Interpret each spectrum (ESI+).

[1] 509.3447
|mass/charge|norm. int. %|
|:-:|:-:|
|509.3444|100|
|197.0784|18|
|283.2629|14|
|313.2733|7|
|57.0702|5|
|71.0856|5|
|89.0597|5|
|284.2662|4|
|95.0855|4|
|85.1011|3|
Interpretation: Ion C27H50NaO7+, likely [M+Na]+ of C27H50O7; structure open. Eluted at 501 s.
Fragment ions: 57.0702 C4H9+; 71.0856 C5H11+; 85.1011 C6H13+; 95.0855 C7H11+; 197.0784 C8H14NaO4+; 283.2629 C18H35O2+; 313.2733 C19H37O3+ loss of C8H13NaO4; 509.3444 precursor

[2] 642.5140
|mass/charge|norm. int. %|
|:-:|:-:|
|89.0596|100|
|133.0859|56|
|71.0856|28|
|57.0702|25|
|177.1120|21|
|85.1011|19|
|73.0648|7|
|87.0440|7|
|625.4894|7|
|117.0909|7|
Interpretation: Ion formula C33H72NO10+; adduct and structure open. Likely class: Organooxygen compounds. Eluted at 501 s.
Fragment ions: 57.0702 C4H9+; 71.0856 C5H11+; 73.0648 C4H9O+; 85.1011 C6H13+; 87.0440 C4H7O2+; 89.0596 C4H9O2+; 117.0909 C6H13O2+; 133.0859 C6H13O3+; 177.1120 C8H17O4+; 625.4894 C33H69O10+ loss of NH3

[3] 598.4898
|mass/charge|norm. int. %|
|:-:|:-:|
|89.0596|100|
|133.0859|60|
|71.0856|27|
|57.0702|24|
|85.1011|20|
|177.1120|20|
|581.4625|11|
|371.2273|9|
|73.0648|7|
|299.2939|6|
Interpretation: Ion formula C31H68NO9+; adduct and structure open. Likely class: Organooxygen compounds. Eluted at 501 s.
Fragment ions: 57.0702 C4H9+; 71.0856 C5H11+; 73.0648 C4H9O+; 85.1011 C6H13+; 299.2939 C19H39O2+; 371.2273 C16H35O9+; 581.4625 C31H65O9+ loss of NH3

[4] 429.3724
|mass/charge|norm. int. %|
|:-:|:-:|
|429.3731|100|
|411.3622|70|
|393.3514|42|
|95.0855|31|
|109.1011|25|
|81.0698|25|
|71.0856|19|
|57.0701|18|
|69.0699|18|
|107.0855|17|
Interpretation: Ion C29H49O2+, likely [M+H]+ of C29H48O2; structure open. Likely class: Steroids and steroid derivatives. Eluted at 501 s.
Fragment ions: 57.0701 C4H9+; 69.0699 C5H9+; 71.0856 C5H11+; 81.0698 C6H9+; 95.0855 C7H11+; 107.0855 C8H11+; 109.1011 C8H13+; 393.3514 C29H45+ loss of 2 H2O; 411.3622 C29H47O+ loss of H2O; 429.3731 precursor
Chance of each structure for C29H48O2 [M+H]+: Stigmastane-3,6-dione, CCC(CCC(C)C1CCC2C3CC(=O)C4CC(=O)CCC4(C)C3CCC12C)C(C)C, p=0.10; CCC(CCC(C)C1CCC2C3C(=O)C=C4CC(O)CCC4(C)C3CCC12C)C(C)C, p=0.08; something else, p=0.82

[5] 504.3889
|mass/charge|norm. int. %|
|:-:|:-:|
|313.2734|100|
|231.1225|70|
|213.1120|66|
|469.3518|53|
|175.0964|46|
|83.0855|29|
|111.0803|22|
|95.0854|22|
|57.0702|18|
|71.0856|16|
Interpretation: Ion C27H54NO7+, likely [M+NH4]+ of C27H50O7; structure open. Likely class: Glycerolipids. Eluted at 503 s.
Fragment ions: 57.0702 C4H9+; 71.0856 C5H11+; 83.0855 C6H11+; 95.0854 C7H11+; 111.0803 C7H11O+; 175.0964 C8H15O4+; 213.1120 C11H17O4+; 231.1225 C11H19O5+; 313.2734 C19H37O3+ loss of C8H17NO4; 469.3518 C27H49O6+ loss of H2O + NH3

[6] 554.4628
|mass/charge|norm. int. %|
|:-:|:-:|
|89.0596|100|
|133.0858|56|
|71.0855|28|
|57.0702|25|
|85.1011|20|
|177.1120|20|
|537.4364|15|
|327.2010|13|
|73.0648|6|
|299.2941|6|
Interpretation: Ion formula C29H64NO8+; adduct and structure open. Likely class: Organooxygen compounds. Eluted at 503 s.
Fragment ions: 57.0702 C4H9+; 71.0855 C5H11+; 73.0648 C4H9O+; 85.1011 C6H13+; 299.2941 C19H39O2+; 327.2010 C14H31O8+; 537.4364 C29H61O8+ loss of NH3

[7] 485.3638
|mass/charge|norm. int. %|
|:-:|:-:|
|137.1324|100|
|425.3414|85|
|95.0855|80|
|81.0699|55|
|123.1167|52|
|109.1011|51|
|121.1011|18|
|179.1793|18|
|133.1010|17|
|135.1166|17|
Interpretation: Ion formula C31H49O4+; adduct and structure open. Likely class: Prenol lipids. Eluted at 503 s.
Fragment ions: 81.0699 C6H9+; 95.0855 C7H11+; 109.1011 C8H13+; 121.1011 C9H13+; 123.1167 C9H15+; 133.1010 C10H13+; 135.1166 C10H15+; 137.1324 C10H17+; 179.1793 C13H23+; 425.3414 C29H45O2+ loss of C2H4O2

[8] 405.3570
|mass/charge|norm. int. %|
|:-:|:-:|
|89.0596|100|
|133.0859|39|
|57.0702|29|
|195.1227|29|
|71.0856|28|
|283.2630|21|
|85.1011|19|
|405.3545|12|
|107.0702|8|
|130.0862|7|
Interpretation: Ion C23H49O5+, likely [M+H]+ of C23H48O5; structure open. Eluted at 508 s.
Fragment ions: 57.0702 C4H9+; 71.0856 C5H11+; 85.1011 C6H13+; 107.0702 C4H11O3+; 195.1227 C8H19O5+; 405.3545 precursor
Chance of each structure for C23H48O5 [M+H]+: 2-[2-[2-(2-pentadecoxyethoxy)ethoxy]ethoxy]ethanol, CCCCCCCCCCCCCCCOCCOCCOCCOCCO, p=0.30; CC(C)CCCC(C)CCCC(C)CCOCCOCCOCCOCCO, p=0.04; something else, p=0.66

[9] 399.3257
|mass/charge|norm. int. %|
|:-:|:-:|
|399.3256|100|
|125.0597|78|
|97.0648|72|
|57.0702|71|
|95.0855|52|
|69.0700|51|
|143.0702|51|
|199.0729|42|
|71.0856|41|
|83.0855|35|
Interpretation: Ion formula probably C27H43O2+. Eluted at 510 s.
Fragment ions: 57.0702 C4H9+; 69.0700 C5H9+; 71.0856 C5H11+; 83.0855 C6H11+; 95.0855 C7H11+; 97.0648 C6H9O+; 125.0597 C7H9O2+; 399.3256 precursor

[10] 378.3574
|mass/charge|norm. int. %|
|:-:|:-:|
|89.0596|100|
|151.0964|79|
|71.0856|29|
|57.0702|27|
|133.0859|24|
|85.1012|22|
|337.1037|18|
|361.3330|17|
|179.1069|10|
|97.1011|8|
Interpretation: Ion C21H48NO4+, likely [M+NH4]+ of C21H44O4; structure open. Likely class: Organooxygen compounds. Eluted at 510 s.
Fragment ions: 57.0702 C4H9+; 71.0856 C5H11+; 85.1012 C6H13+; 97.1011 C7H13+; 151.0964 C6H15O4+
Chance of each structure for C21H44O4 [M+NH4]+: 2-[2-(2-pentadecoxyethoxy)ethoxy]ethanol, CCCCCCCCCCCCCCCOCCOCCOCCO, p=0.30; something else, p=0.70

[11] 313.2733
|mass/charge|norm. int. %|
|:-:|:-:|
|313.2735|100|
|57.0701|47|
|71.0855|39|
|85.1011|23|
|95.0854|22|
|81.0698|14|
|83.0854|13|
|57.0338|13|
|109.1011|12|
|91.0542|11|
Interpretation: Ion formula C19H37O3+; adduct and structure open. Likely class: Glycerolipids. Eluted at 512 s.
Fragment ions: 57.0338 C3H5O+; 57.0701 C4H9+; 71.0855 C5H11+; 81.0698 C6H9+; 83.0854 C6H11+; 85.1011 C6H13+; 91.0542 C7H7+; 95.0854 C7H11+; 109.1011 C8H13+; 313.2735 precursor

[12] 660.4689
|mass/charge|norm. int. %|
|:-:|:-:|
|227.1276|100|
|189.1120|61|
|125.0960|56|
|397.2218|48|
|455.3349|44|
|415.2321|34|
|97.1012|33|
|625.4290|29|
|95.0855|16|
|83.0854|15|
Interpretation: Ion C35H66NO10+, likely [M+NH4]+ of C35H62O10; structure open. Eluted at 514 s.
Fragment ions: 83.0854 C6H11+; 95.0855 C7H11+; 97.1012 C7H13+; 189.1120 C9H17O4+; 227.1276 C12H19O4+; 415.2321 C21H35O8+; 455.3349 C26H47O6+; 625.4290 C35H61O9+ loss of H2O + NH3

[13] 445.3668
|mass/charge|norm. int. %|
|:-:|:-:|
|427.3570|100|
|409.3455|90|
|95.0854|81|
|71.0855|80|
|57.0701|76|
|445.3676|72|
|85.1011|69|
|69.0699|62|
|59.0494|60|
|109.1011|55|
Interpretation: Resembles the [M+H-H2O]+ spectrum of cholestan-6-oxo-3,5-diol (LMST01010126) (CC(C)CCCC(C)C1CCC2C3CC(=O)C4(O)CC(O)CCC4(C)C3CCC12C, m/z 401.3414); the precursor differs by +C2H4O. That gives C29H49O3+. The link is tentative. Eluted at 516 s.
Fragment ions: 57.0701 C4H9+; 69.0699 C5H9+; 71.0855 C5H11+; 95.0854 C7H11+; 109.1011 C8H13+; 409.3455 C29H45O+ loss of 2 H2O; 427.3570 C29H47O2+ loss of H2O; 445.3676 precursor

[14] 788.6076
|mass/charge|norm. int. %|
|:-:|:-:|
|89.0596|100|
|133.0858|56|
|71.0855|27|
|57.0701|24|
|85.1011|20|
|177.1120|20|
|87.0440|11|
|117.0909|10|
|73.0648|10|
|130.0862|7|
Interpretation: Ion C40H86NO13+, likely [M+NH4]+ of C40H82O13; structure open. Likely class: Organooxygen compounds. Eluted at 517 s.
Fragment ions: 57.0701 C4H9+; 71.0855 C5H11+; 73.0648 C4H9O+; 85.1011 C6H13+; 87.0440 C4H7O2+; 89.0596 C4H9O2+; 117.0909 C6H13O2+; 133.0858 C6H13O3+; 177.1120 C8H17O4+
Chance of each structure for C40H82O13 [M+NH4]+: CCCCCCCCCCCCCCCCOCCOCCOCCOCCOCCOCCOCCOCCOCCOCCOCCOCCO, p=0.30; something else, p=0.70

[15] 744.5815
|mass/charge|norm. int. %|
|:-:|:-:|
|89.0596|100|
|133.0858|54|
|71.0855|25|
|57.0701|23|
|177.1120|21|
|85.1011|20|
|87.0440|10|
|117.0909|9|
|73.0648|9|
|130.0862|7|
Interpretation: Ion C38H82NO12+, likely [M+NH4]+ of C38H78O12; structure open. Likely class: Organooxygen compounds. Eluted at 519 s.
Fragment ions: 57.0701 C4H9+; 71.0855 C5H11+; 73.0648 C4H9O+; 85.1011 C6H13+; 87.0440 C4H7O2+; 89.0596 C4H9O2+; 117.0909 C6H13O2+; 133.0858 C6H13O3+; 177.1120 C8H17O4+
Chance of each structure for C38H78O12 [M+NH4]+: CCCCCCCCCCCCCCCCOCCOCCOCCOCCOCCOCCOCCOCCOCCOCCOCCO, p=0.44; something else, p=0.56

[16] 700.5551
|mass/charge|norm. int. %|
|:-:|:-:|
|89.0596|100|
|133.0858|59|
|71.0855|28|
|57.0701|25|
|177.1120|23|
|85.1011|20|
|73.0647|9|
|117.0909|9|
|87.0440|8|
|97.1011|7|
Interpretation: Ion C36H78NO11+, likely [M+NH4]+ of C36H74O11; structure open. Likely class: Organooxygen compounds. Eluted at 520 s.
Fragment ions: 57.0701 C4H9+; 71.0855 C5H11+; 73.0647 C4H9O+; 85.1011 C6H13+; 87.0440 C4H7O2+; 89.0596 C4H9O2+; 97.1011 C7H13+; 117.0909 C6H13O2+; 133.0858 C6H13O3+; 177.1120 C8H17O4+
Chance of each structure for C36H74O11 [M+NH4]+: CCCCCCCCCCCCCCCCOCCOCCOCCOCCOCCOCCOCCOCCOCCOCCO, p=0.51; something else, p=0.49

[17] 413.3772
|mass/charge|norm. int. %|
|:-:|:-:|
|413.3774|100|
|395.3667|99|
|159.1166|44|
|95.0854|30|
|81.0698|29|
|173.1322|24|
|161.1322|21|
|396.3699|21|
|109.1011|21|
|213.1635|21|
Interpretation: Ion formula C29H49O+; adduct and structure open. Likely class: Steroids and steroid derivatives. Eluted at 521 s.
Fragment ions: 81.0698 C6H9+; 95.0854 C7H11+; 109.1011 C8H13+; 159.1166 C12H15+; 161.1322 C12H17+; 173.1322 C13H17+; 213.1635 C16H21+; 395.3667 C29H47+ loss of H2O; 413.3774 precursor

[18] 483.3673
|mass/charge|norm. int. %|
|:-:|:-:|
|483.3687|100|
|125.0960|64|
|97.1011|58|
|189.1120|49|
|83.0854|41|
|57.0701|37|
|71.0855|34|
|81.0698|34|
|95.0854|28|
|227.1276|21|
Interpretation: Ion formula probably C28H51O6+. This ion alone may not settle the call. Eluted at 522 s.
Fragment ions: 57.0701 C4H9+; 71.0855 C5H11+; 81.0698 C6H9+; 83.0854 C6H11+; 95.0854 C7H11+; 97.1011 C7H13+; 189.1120 C9H17O4+; 227.1276 C12H19O4+; 483.3687 precursor

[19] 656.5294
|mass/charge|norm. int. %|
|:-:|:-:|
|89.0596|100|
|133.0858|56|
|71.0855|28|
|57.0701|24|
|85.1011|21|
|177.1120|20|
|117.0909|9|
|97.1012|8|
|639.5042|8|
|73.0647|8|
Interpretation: Ion formula C34H74NO10+; adduct and structure open. Likely class: Organooxygen compounds. Eluted at 522 s.
Fragment ions: 57.0701 C4H9+; 71.0855 C5H11+; 73.0647 C4H9O+; 85.1011 C6H13+; 97.1012 C7H13+; 117.0909 C6H13O2+; 639.5042 C34H71O10+ loss of NH3

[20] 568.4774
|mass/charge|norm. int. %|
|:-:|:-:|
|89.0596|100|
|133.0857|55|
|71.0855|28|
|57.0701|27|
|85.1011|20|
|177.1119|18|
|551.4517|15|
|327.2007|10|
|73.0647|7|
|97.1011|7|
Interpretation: Ion formula C30H66NO8+; adduct and structure open. Likely class: Organooxygen compounds. Eluted at 524 s.
Fragment ions: 57.0701 C4H9+; 71.0855 C5H11+; 73.0647 C4H9O+; 85.1011 C6H13+; 97.1011 C7H13+; 327.2007 C14H31O8+; 551.4517 C30H63O8+ loss of NH3

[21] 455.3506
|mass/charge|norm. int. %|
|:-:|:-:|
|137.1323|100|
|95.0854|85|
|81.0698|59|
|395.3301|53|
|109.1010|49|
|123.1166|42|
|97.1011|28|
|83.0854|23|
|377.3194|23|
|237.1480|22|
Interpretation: No annotation. Eluted at 524 s.

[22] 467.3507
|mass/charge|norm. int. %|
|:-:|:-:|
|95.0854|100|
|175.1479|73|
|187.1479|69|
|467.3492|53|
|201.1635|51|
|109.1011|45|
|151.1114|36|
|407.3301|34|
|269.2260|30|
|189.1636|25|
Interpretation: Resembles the [M+H-H2O]+ spectrum of methyl betulonate (C=C(C)C1CCC2(C(=O)OC)CCC3(C)C(CCC4C5(C)CCC(=O)C(C)(C)C5CCC43C)C12, m/z 451.3571); the precursor differs by +O. Ion formula C31H47O3+. Likely change: an extra oxygen (hydroxylated or oxidized form). Treat the relationship as a lead only. Eluted at 525 s.
Fragment ions: 95.0854 C7H11+; 109.1011 C8H13+; 151.1114 C10H15O+; 175.1479 C13H19+; 187.1479 C14H19+; 189.1636 C14H21+; 201.1635 C15H21+; 407.3301 C29H43O+ loss of C2H4O2; 467.3492 precursor

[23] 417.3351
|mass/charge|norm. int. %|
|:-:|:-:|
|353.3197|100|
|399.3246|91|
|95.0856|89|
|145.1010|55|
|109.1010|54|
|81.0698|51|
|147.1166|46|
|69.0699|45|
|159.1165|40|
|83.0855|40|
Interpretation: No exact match. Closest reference: 7alpha-Hydroxycholesterol, CC(C)CCCC(C)C1CCC2C3C(O)C=C4CC(O)CCC4(C)C3CCC12C ([M+H-H2O]+ 385.3465), shifted by +31.9898 (+O2). That gives C27H45O3+. Most simply two more oxygens, position undetermined. Treat the relationship as a lead only. Eluted at 525 s.
Fragment ions: 69.0699 C5H9+; 81.0698 C6H9+; 83.0855 C6H11+; 95.0856 C7H11+; 109.1010 C8H13+; 145.1010 C11H13+; 147.1166 C11H15+; 159.1165 C12H15+; 399.3246 C27H43O2+ loss of H2O

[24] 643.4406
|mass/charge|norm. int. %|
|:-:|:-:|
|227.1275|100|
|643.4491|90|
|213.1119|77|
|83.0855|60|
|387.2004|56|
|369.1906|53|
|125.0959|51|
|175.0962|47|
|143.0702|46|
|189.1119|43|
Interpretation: Unknown. Eluted at 527 s.

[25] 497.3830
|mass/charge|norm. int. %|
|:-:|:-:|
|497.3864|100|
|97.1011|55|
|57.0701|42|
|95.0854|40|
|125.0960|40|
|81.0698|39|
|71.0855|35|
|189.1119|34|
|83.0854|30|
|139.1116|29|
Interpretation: No confident match or formula. Eluted at 527 s.

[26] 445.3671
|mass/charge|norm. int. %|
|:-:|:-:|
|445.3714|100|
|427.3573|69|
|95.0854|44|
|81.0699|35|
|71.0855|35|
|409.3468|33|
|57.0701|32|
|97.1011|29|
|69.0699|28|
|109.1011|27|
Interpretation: Unassigned. Eluted at 528 s.

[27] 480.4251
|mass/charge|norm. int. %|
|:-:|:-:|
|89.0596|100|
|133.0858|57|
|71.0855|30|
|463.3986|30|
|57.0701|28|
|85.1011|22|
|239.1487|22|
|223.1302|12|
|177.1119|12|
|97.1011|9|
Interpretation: Ion C26H58NO6+, likely [M+NH4]+ of C26H54O6; structure open. Likely class: Organooxygen compounds. Eluted at 528 s.
Fragment ions: 57.0701 C4H9+; 71.0855 C5H11+; 85.1011 C6H13+; 97.1011 C7H13+; 239.1487 C10H23O6+; 463.3986 C26H55O6+ loss of NH3
Chance of each structure for C26H54O6 [M+NH4]+: 2-[2-[2-[2-(2-hexadecoxyethoxy)ethoxy]ethoxy]ethoxy]ethanol, CCCCCCCCCCCCCCCCOCCOCCOCCOCCOCCO, p=0.48; something else, p=0.52

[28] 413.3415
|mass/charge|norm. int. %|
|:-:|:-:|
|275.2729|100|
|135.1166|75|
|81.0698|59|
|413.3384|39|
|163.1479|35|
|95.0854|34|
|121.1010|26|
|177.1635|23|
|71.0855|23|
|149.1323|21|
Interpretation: Ion formula C28H45O2+; adduct and structure open. Eluted at 528 s.
Fragment ions: 71.0855 C5H11+; 81.0698 C6H9+; 95.0854 C7H11+; 121.1010 C9H13+; 135.1166 C10H15+; 149.1323 C11H17+; 163.1479 C12H19+; 177.1635 C13H21+; 275.2729 C20H35+ loss of C8H10O2; 413.3384 precursor

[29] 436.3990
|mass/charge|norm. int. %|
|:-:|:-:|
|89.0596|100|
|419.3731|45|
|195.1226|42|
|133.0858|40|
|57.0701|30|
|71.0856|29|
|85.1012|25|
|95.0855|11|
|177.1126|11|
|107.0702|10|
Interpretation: Ion C24H54NO5+, likely [M+NH4]+ of C24H50O5; structure open. Eluted at 530 s.
Fragment ions: 57.0701 C4H9+; 71.0856 C5H11+; 85.1012 C6H13+; 95.0855 C7H11+; 107.0702 C4H11O3+; 195.1226 C8H19O5+; 419.3731 C24H51O5+ loss of NH3
Chance of each structure for C24H50O5 [M+NH4]+: 2-[2-[2-(2-hexadecoxyethoxy)ethoxy]ethoxy]ethanol, CCCCCCCCCCCCCCCCOCCOCCOCCOCCO, p=0.43; something else, p=0.57

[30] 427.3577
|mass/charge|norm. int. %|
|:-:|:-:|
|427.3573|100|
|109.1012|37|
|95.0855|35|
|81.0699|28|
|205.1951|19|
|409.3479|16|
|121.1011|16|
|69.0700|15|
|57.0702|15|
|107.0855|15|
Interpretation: Ion formula C29H47O2+; adduct and structure open. Possibly an in-source product of scan 26. Eluted at 531 s.
Fragment ions: 57.0702 C4H9+; 69.0700 C5H9+; 81.0699 C6H9+; 95.0855 C7H11+; 107.0855 C8H11+; 109.1012 C8H13+; 121.1011 C9H13+; 205.1951 C15H25+; 427.3573 precursor

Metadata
Source given for the study: built environment
Instrument: Q Exactive
This injection: material: plastic surface swab; method: C18 positive ESI Q Exactive Plus; surface location: buildingMap; setting: teaching building; extract: 50% ethanol
Data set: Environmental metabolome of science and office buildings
Tags: built environment
